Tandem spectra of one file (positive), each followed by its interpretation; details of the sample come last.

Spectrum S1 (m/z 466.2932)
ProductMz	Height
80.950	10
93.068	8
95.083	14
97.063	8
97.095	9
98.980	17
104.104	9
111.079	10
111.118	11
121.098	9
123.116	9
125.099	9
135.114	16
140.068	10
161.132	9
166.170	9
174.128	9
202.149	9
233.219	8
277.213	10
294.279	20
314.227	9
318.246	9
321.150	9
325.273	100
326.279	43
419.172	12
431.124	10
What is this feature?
[M+H]+ of LPE 17:1, C22H44NO7P (rule-based lipid annotation). Observed at 396 s.
Peaks: 93.068: C7H9+ | 123.116: C9H15+ | 161.132: C12H17+ | 174.128: C12H16N+ | 294.279: C19H36NO+ | 325.273: C20H37O3+

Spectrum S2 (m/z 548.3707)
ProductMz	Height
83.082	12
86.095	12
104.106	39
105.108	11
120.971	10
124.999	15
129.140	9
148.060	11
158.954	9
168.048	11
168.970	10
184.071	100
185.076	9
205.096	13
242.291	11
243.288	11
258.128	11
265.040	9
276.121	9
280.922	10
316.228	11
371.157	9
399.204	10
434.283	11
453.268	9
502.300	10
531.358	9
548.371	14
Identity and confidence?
[M+H]+ of LPC 20:2, C28H54NO7P (rule-based lipid annotation). Observed at 425 s.
Peaks: 86.095: C5H12N+ | 104.106: C5H14NO+ | 124.999: C2H6O4P+ | 148.060: C5H10NO4+ | 434.283: C25H41NO3P+ | 548.371: C28H55NO7P+ precursor

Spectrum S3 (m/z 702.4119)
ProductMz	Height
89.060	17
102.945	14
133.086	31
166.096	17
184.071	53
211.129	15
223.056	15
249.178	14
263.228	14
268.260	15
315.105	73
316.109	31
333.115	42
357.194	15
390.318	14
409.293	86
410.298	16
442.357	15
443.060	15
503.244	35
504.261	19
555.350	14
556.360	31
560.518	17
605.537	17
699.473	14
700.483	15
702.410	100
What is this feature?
Precursor ion composition C39H61NO8P+; no structure assigned. Observed at 454 s.
Peaks: 268.260: C17H34NO+ | 390.318: C21H44NO5+ | 409.293: C24H41O5+ | 555.350: C37H47O4+ | 702.410: C39H61NO8P+ precursor

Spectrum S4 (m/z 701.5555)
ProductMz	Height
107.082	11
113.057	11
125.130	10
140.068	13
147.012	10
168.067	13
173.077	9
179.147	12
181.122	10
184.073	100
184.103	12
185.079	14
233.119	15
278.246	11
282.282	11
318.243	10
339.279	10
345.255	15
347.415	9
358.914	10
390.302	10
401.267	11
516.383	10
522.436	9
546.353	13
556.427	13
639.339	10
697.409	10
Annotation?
SM 34:2;O2, C39H77N2O6P, [M+H]+; sphingomyelin by its class-specific fragments. Observed at 480 s.
Peaks: 107.082: C3H11N2O2+ | 181.122: C11H17O2+ | 278.246: C18H32NO+ | 318.243: C20H32NO2+ | 516.383: C28H55NO5P+

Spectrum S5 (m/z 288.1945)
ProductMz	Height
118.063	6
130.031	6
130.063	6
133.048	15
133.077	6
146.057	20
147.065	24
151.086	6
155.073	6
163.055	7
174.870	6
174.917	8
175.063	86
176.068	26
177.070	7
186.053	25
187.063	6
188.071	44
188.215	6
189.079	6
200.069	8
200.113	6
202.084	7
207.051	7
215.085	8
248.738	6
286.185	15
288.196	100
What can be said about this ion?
Composition C18H26NO2+; not identified further. Class: Quinolines and derivatives. Estimated probability 0.92. Observed at 550 s.
Peaks: 188.071: C11H10NO2+ | 202.084: C12H12NO2+ (C6H14 lost) | 288.196: C18H26NO2+ precursor

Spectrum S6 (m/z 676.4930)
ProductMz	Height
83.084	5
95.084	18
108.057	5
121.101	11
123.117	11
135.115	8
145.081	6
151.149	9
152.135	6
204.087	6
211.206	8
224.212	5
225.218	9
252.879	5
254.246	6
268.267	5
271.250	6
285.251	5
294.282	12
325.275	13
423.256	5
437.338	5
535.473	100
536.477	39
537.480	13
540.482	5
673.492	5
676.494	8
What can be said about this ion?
Fragments are those of a phosphatidylethanolamine. Mass fits PE 31:1, C36H70NO8P, as [M+H]+. Sum composition; the individual chains are not resolved. Observed at 589 s.
Peaks: 121.101: C9H13+ | 123.117: C9H15+ | 135.115: C10H15+ | 151.149: C11H19+ | 204.087: C8H14NO5+ | 211.206: C14H27O+ | 254.246: C16H32NO+ | 437.338: C23H50O5P+ | 535.473: C34H63O4+ | 676.494: C36H71NO8P+ precursor

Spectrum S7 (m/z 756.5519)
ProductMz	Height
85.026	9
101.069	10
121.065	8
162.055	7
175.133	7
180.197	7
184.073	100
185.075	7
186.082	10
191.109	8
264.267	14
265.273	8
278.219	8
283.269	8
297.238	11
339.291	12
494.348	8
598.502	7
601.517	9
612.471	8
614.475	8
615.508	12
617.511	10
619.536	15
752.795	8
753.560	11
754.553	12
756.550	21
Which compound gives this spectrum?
PC 34:3, C42H78NO8P, [M+H]+; phosphatidylcholine by its class-specific fragments. Observed at 595 s.
Peaks: 121.065: C8H9O+ | 162.055: C9H8NO2+ | 175.133: C9H19O3+ | 264.267: C18H34N+ | 601.517: C39H69O4+ | 612.471: C35H67NO5P+ | 614.475: C31H69NO8P+ | 615.508: C36H72O5P+ | 617.511: C39H69O5+ | 756.550: C42H79NO8P+ precursor

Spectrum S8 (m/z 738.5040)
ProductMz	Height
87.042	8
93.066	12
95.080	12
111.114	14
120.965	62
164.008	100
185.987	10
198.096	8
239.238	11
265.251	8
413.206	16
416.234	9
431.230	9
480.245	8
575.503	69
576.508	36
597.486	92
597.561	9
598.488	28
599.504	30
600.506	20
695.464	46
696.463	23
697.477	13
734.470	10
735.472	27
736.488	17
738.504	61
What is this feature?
Composition C39H74NNaO8P+; not identified further. Class: Glycerophospholipids. Estimated probability 0.95. Observed at 612 s.
Peaks: 164.008: C2H8NNaO4P+ | 239.238: C16H31O+ | 480.245: C23H40NNaO6P+ | 695.464: C37H69NaO8P+ (C2H5N lost) | 738.504: C39H74NNaO8P+ precursor

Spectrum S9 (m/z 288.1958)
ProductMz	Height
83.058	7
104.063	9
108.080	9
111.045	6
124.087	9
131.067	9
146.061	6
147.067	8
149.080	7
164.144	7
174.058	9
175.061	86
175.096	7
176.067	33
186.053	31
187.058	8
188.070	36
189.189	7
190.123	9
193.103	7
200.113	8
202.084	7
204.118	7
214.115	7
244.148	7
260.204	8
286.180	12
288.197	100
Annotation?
Composition C18H26NO2+; not identified further. Class: Quinolines and derivatives. Estimated probability 0.97. Observed at 703 s.
Peaks: 108.080: C7H10N+ | 111.045: C6H7O2+ | 164.144: C11H18N+ | 188.070: C11H10NO2+ | 190.123: C12H16NO+ (C6H10O lost) | 288.197: C18H26NO2+ precursor

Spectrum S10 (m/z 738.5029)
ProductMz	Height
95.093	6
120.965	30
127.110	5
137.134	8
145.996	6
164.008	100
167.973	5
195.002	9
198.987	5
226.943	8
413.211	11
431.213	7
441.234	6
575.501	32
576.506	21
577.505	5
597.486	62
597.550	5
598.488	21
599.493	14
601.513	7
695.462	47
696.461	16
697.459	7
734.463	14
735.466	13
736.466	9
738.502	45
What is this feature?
Likely formula C39H74NO8P ([M+Na]+, ion C39H74NNaO8P+). Class: Glycerophospholipids. Estimated probability 0.91. Observed at 706 s.
Peaks: 145.996: C2H6NNaO3P+ | 164.008: C2H8NNaO4P+ | 195.002: C3H9NaO6P+ | 431.213: C19H37NaO7P+ | 441.234: C21H39NaO6P+ | 601.513: C37H70NaO4+ | 695.462: C37H69NaO8P+ (C2H5N lost) | 696.461: C36H68NNaO8P+ (C3H6 lost) | 738.502: C39H74NNaO8P+ precursor

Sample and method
Source given for the study: Homo sapiens
MS platform: maXis
Preparation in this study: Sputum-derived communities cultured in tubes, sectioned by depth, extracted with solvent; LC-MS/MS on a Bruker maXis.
Material: sputum culture section
Treatment: untreated
Title: 3D WinCF Tubes
MassIVE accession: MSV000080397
